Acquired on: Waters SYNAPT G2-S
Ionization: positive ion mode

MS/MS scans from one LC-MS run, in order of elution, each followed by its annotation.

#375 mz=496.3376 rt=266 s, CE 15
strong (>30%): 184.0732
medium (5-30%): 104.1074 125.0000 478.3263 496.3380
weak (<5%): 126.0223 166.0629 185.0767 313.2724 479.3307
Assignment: lysophosphatidylcholine; LPC 16:0; C24H50NO7P; [M+H]+.
Peak formulas, by exact mass: 104.1074 C5H14NO+ | 125.0000 C2H6O4P+ | 166.0629 C5H13NO3P+ | 184.0732 C5H15NO4P+ | 496.3380 precursor

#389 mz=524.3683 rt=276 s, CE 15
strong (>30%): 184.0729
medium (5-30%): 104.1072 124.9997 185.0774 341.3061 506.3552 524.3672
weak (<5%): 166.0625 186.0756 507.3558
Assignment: LPC 18:0, C26H54NO7P, [M+H]+; lysophosphatidylcholine by its class-specific fragments. Branching and the place of the chain on the backbone are not determined.
Peak formulas, by exact mass: 104.1072 C5H14NO+ | 124.9997 C2H6O4P+ | 166.0625 C5H13NO3P+ | 184.0729 C5H15NO4P+ | 341.3061 C21H41O3+ | 524.3672 precursor

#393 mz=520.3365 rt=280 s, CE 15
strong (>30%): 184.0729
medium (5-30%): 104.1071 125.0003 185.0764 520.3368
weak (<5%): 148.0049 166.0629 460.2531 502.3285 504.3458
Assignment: Fragments are those of a lysophosphatidylcholine. Mass fits LPC 18:2, C26H50NO7P, as [M+H]+. Double-bond position and branching are not determined.
Peak formulas, by exact mass: 104.1071 C5H14NO+ | 125.0003 C2H6O4P+ | 166.0629 C5H13NO3P+ | 184.0729 C5H15NO4P+ | 520.3368 precursor

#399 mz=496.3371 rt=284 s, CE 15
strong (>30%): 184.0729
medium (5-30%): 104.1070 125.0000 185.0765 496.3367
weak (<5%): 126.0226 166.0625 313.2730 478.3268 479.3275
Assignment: [M+H]+ of LPC 16:0, C24H50NO7P (rule-based lipid annotation).
Peak formulas, by exact mass: 104.1070 C5H14NO+ | 125.0000 C2H6O4P+ | 184.0729 C5H15NO4P+ | 496.3367 precursor

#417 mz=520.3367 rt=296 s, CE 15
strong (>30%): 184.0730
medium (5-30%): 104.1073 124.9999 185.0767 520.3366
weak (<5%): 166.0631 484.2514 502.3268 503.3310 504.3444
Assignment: Lipid: LPC 18:2 (C26H50NO7P, [M+H]+). The chain is known only by its carbons and double bonds.
Peak formulas, by exact mass: 104.1073 C5H14NO+ | 124.9999 C2H6O4P+ | 184.0730 C5H15NO4P+ | 520.3366 precursor

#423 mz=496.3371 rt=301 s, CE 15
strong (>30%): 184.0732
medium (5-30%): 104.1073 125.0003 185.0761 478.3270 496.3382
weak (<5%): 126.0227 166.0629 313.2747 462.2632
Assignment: lysophosphatidylcholine; LPC 16:0; C24H50NO7P; [M+H]+. Branching and the place of the chain on the backbone are not determined.
Peak formulas, by exact mass: 104.1073 C5H14NO+ | 125.0003 C2H6O4P+ | 166.0629 C5H13NO3P+ | 184.0732 C5H15NO4P+ | 313.2747 C19H37O3+ | 496.3382 precursor

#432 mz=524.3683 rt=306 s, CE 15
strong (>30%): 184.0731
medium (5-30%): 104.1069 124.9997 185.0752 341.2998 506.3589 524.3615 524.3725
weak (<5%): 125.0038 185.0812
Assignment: Level 3: LPC 18:0 | C26H54NO7P | [M+H]+.
Peak formulas, by exact mass: 104.1069 C5H14NO+ | 124.9997 C2H6O4P+ | 184.0731 C5H15NO4P+ | 524.3725 precursor

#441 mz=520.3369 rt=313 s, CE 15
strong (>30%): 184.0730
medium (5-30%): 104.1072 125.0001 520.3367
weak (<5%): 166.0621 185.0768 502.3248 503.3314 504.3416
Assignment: Fragments are those of a lysophosphatidylcholine. Mass fits LPC 18:2, C26H50NO7P, as [M+H]+.
Peak formulas, by exact mass: 104.1072 C5H14NO+ | 125.0001 C2H6O4P+ | 184.0730 C5H15NO4P+ | 520.3367 precursor

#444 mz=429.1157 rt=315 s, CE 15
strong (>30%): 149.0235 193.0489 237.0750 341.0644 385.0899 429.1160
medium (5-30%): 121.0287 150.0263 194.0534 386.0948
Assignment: C22H21O9+; most likely C22H20O9 as [M+H]+. No structure assigned. (p = 0.95).
Peak formulas, by exact mass: 121.0287 C7H5O2+ | 429.1160 precursor
Possible structures for C22H20O9 [M+H]+ (probability): O=C1OCCOCCOC(=O)c2ccc(cc2)C(=O)OCCOC(=O)c2ccc1cc2, p=30% | O=C1OCCOCCOC(=O)c2cccc(c2)C(=O)OCCOC(=O)c2cccc1c2, p=8% | other, p=62%

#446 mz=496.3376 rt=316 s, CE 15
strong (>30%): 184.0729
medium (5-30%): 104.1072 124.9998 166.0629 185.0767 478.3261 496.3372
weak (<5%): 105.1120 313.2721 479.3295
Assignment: Lipid: LPC 16:0 (C24H50NO7P, [M+H]+). Branching and the place of the chain on the backbone are not determined.
Peak formulas, by exact mass: 104.1072 C5H14NO+ | 124.9998 C2H6O4P+ | 166.0629 C5H13NO3P+ | 184.0729 C5H15NO4P+ | 496.3372 precursor

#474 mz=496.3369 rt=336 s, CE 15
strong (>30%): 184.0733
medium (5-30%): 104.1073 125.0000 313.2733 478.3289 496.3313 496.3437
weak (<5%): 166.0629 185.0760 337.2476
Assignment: LPC 16:0, C24H50NO7P, [M+H]+; lysophosphatidylcholine by its class-specific fragments.
Peak formulas, by exact mass: 104.1073 C5H14NO+ | 125.0000 C2H6O4P+ | 166.0629 C5H13NO3P+ | 184.0733 C5H15NO4P+ | 313.2733 C19H37O3+ | 478.3289 C24H49NO6P+ (loss of H2O) | 496.3437 precursor

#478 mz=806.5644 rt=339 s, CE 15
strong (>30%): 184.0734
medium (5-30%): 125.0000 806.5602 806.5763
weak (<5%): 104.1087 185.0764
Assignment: C46H81NO8P+; most likely C46H80NO8P as [M+H]+. No structure assigned. (p = 0.94).
Peak formulas, by exact mass: 125.0000 C2H6O4P+ | 184.0734 C5H15NO4P+ | 806.5763 precursor

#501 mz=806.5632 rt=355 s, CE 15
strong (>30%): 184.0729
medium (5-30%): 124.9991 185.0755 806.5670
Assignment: C46H81NO8P+; most likely C46H80NO8P as [M+H]+. No structure assigned. Likely class: Glycerophospholipids. (p = 0.94).
Peak formulas, by exact mass: 124.9991 C2H6O4P+ | 184.0729 C5H15NO4P+ | 806.5670 precursor

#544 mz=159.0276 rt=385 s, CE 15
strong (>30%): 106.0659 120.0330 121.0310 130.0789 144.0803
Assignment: Unassigned.

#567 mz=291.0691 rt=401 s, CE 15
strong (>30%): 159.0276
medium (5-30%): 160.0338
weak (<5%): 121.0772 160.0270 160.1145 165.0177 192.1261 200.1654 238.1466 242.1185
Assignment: Inosine, O=c1nc[nH]c2c1ncn2C1OC(CO)C(O)C1O or a close isomer (C10H12N4O5, [M+Na]+). Likely class: Purine nucleosides. (p = 0.90).
Peak formulas, by exact mass: 159.0276 C5H4N4NaO+
Possible structures for C10H12N4O5 [M+Na]+ (probability): Inosine, O=c1nc[nH]c2c1ncn2C1OC(CO)C(O)C1O, p=48% | other, p=52%

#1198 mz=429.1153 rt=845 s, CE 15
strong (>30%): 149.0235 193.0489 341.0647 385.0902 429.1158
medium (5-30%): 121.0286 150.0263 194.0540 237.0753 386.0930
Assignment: C22H21O9+; most likely C22H20O9 as [M+H]+. No structure assigned. (p = 0.95).
Peak formulas, by exact mass: 121.0286 C7H5O2+ | 237.0753 C12H13O5+ | 429.1158 precursor
Possible structures for C22H20O9 [M+H]+ (probability): O=C1OCCOCCOC(=O)c2ccc(cc2)C(=O)OCCOC(=O)c2ccc1cc2, p=30% | O=C1OCCOCCOC(=O)c2cccc(c2)C(=O)OCCOC(=O)c2cccc1c2, p=8% | other, p=62%

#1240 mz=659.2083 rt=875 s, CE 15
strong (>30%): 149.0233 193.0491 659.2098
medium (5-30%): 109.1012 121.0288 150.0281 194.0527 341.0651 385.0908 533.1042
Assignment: Unknown.

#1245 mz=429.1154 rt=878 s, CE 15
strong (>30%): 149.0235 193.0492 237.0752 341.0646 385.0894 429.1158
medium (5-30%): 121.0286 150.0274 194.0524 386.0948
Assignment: C22H21O9+; most likely C22H20O9 as [M+H]+. No structure assigned. (p = 0.95).
Peak formulas, by exact mass: 121.0286 C7H5O2+ | 237.0752 C12H13O5+ | 429.1158 precursor
Possible structures for C22H20O9 [M+H]+ (probability): O=C1OCCOCCOC(=O)c2ccc(cc2)C(=O)OCCOC(=O)c2ccc1cc2, p=30% | O=C1OCCOCCOC(=O)c2cccc(c2)C(=O)OCCOC(=O)c2cccc1c2, p=8% | other, p=62%

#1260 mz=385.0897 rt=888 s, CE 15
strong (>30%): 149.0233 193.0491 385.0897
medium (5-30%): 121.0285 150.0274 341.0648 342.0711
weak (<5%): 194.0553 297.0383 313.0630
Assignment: Composition C20H17O8+; not identified further. (p = 0.94).
Peak formulas, by exact mass: 121.0285 C7H5O2+ | 385.0897 precursor

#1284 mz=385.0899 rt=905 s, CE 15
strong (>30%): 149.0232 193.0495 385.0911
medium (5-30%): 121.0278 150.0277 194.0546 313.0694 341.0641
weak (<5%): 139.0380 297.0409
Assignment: Composition C20H17O8+; not identified further. (p = 0.94).
Peak formulas, by exact mass: 121.0278 C7H5O2+ | 385.0911 precursor

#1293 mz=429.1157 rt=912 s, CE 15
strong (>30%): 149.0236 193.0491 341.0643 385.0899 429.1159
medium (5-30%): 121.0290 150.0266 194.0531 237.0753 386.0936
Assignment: C22H21O9+; most likely C22H20O9 as [M+H]+. No structure assigned. (p = 0.95).
Peak formulas, by exact mass: 121.0290 C7H5O2+ | 237.0753 C12H13O5+ | 429.1159 precursor
Possible structures for C22H20O9 [M+H]+ (probability): O=C1OCCOCCOC(=O)c2ccc(cc2)C(=O)OCCOC(=O)c2ccc1cc2, p=30% | O=C1OCCOCCOC(=O)c2cccc(c2)C(=O)OCCOC(=O)c2cccc1c2, p=8% | other, p=62%

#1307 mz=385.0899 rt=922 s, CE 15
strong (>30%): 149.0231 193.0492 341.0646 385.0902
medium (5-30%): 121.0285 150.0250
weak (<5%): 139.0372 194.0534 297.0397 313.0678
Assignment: Composition C20H17O8+; not identified further. (p = 0.94).
Peak formulas, by exact mass: 121.0285 C7H5O2+ | 385.0902 precursor

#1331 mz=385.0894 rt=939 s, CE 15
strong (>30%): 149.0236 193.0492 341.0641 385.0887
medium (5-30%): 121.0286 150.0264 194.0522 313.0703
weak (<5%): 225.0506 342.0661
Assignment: Composition C20H17O8+; not identified further. (p = 0.94).
Peak formulas, by exact mass: 121.0286 C7H5O2+ | 313.0703 C17H13O6+ (loss of C3H4O2) | 385.0887 precursor

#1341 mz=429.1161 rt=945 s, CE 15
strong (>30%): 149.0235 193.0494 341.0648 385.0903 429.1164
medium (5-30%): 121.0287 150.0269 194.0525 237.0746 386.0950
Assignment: C22H21O9+; most likely C22H20O9 as [M+H]+. No structure assigned. (p = 0.95).
Peak formulas, by exact mass: 121.0287 C7H5O2+ | 429.1164 precursor
Possible structures for C22H20O9 [M+H]+ (probability): O=C1OCCOCCOC(=O)c2ccc(cc2)C(=O)OCCOC(=O)c2ccc1cc2, p=30% | O=C1OCCOCCOC(=O)c2cccc(c2)C(=O)OCCOC(=O)c2cccc1c2, p=8% | other, p=62%

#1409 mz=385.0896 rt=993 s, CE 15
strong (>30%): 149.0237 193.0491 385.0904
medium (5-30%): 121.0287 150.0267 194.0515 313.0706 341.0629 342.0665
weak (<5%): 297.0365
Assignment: Composition C20H17O8+; not identified further. (p = 0.94).
Peak formulas, by exact mass: 121.0287 C7H5O2+ | 313.0706 C17H13O6+ (loss of C3H4O2) | 385.0904 precursor

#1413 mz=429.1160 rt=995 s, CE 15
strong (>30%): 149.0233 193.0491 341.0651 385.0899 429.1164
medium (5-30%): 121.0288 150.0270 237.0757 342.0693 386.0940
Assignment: C22H21O9+; most likely C22H20O9 as [M+H]+. No structure assigned. Likely class: Carboxylic acids and derivatives. (p = 0.95).
Peak formulas, by exact mass: 121.0288 C7H5O2+ | 237.0757 C12H13O5+ | 341.0651 C18H13O7+ (loss of C4H8O2) | 429.1164 precursor
Possible structures for C22H20O9 [M+H]+ (probability): O=C1OCCOCCOC(=O)c2ccc(cc2)C(=O)OCCOC(=O)c2ccc1cc2, p=30% | O=C1OCCOCCOC(=O)c2cccc(c2)C(=O)OCCOC(=O)c2cccc1c2, p=8% | other, p=62%

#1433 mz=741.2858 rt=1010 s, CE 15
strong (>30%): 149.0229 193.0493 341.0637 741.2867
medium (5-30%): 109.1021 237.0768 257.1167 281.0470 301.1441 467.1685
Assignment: No annotation.

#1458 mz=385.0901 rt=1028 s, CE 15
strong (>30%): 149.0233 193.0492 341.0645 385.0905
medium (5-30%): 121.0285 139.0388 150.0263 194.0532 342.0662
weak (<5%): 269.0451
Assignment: Composition C20H17O8+; not identified further. (p = 0.94).
Peak formulas, by exact mass: 121.0285 C7H5O2+ | 139.0388 C7H7O3+ | 385.0905 precursor

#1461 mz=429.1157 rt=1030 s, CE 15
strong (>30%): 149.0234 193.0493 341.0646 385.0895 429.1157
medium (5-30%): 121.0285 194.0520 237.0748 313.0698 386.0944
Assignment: C22H21O9+; most likely C22H20O9 as [M+H]+. No structure assigned. Likely class: Carboxylic acids and derivatives. (p = 0.95).
Peak formulas, by exact mass: 121.0285 C7H5O2+ | 429.1157 precursor
Possible structures for C22H20O9 [M+H]+ (probability): O=C1OCCOCCOC(=O)c2ccc(cc2)C(=O)OCCOC(=O)c2ccc1cc2, p=30% | O=C1OCCOCCOC(=O)c2cccc(c2)C(=O)OCCOC(=O)c2cccc1c2, p=8% | other, p=62%

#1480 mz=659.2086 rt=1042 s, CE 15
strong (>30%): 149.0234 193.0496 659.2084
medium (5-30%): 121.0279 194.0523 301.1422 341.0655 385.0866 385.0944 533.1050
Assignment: The ion is best explained as C30H31ClF3N8O4+.
Peak formulas, by exact mass: 533.1050 C22H17ClF3N8O3+ | 659.2084 precursor
